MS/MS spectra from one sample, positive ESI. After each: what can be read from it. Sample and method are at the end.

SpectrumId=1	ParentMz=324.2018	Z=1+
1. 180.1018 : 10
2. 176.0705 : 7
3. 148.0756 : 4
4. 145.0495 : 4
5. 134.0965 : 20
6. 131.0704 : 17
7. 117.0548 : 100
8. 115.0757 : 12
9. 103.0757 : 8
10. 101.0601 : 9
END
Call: Assigned ions: 176.0705 C10H10NO2+, 131.0704 C6H11O3+, 117.0548 C5H9O3+, 115.0757 C6H11O2+, 103.0757 C5H11O2+, 101.0601 C5H9O2+. The ion is C14H30NO7+. RT 5.0 min.

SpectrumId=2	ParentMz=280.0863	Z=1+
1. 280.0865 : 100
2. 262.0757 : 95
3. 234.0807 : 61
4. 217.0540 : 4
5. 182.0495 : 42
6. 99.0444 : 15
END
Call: C11H14N5O2S+; most likely C11H13N5O2S as [M+H]+. No structure assigned. Likely class: Imidazopyrimidines. RT 5.0 min.
Possible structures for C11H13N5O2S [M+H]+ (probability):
  CSc1nc(NCC=C(C)C(=O)O)c2[nH]cnc2n1 (in silico): 22%
  none of these: 78%

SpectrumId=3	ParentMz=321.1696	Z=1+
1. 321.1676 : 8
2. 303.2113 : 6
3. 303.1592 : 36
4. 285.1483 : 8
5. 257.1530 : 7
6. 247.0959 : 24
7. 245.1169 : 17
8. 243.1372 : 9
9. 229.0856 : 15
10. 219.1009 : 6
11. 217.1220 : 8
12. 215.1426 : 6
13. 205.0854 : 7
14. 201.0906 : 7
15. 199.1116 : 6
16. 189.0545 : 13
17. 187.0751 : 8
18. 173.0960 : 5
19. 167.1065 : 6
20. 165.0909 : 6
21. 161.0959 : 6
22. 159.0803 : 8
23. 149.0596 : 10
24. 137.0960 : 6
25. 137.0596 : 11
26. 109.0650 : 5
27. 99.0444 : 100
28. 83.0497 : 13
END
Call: C18H25O5+; most likely C18H24O5 as [M+H]+. No structure assigned. RT 5.0 min.

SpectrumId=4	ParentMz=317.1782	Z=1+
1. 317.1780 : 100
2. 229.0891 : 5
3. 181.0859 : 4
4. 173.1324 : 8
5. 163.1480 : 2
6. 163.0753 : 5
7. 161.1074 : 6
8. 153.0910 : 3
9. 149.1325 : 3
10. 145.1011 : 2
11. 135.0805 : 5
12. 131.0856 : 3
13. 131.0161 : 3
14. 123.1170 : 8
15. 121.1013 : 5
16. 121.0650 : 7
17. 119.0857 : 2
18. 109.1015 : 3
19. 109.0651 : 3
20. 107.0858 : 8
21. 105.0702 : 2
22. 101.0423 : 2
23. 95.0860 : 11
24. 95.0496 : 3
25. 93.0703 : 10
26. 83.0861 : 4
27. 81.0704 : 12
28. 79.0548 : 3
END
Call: Best formula C16H28O4S as [M+H]+; not identified further. RT 5.0 min.

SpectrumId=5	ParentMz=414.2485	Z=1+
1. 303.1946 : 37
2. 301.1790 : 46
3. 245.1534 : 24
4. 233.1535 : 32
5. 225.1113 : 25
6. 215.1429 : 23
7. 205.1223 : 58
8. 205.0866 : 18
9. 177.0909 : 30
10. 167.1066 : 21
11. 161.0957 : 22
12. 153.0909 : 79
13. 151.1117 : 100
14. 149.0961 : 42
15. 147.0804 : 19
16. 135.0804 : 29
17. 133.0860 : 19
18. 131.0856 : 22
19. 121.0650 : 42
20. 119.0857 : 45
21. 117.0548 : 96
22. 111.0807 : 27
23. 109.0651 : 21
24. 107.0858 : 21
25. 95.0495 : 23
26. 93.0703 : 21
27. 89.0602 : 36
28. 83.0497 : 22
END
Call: Assigned ions: 153.0909 C9H13O2+, 151.1117 C10H15O+, 117.0548 C5H9O3+. C21H36NO7+; most likely C21H32O7 as [M+NH4]+. No structure assigned. RT 5.0 min.

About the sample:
Species named by the depositors: Bacillariophyta
Mass spectrometer: Q Exactive
Preparation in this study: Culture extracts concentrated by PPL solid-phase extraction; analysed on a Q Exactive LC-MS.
Sample metadata: extract: PPL solid-phase extraction
Project: Non-targeted metabolomics of diatom culture extracts
Keywords: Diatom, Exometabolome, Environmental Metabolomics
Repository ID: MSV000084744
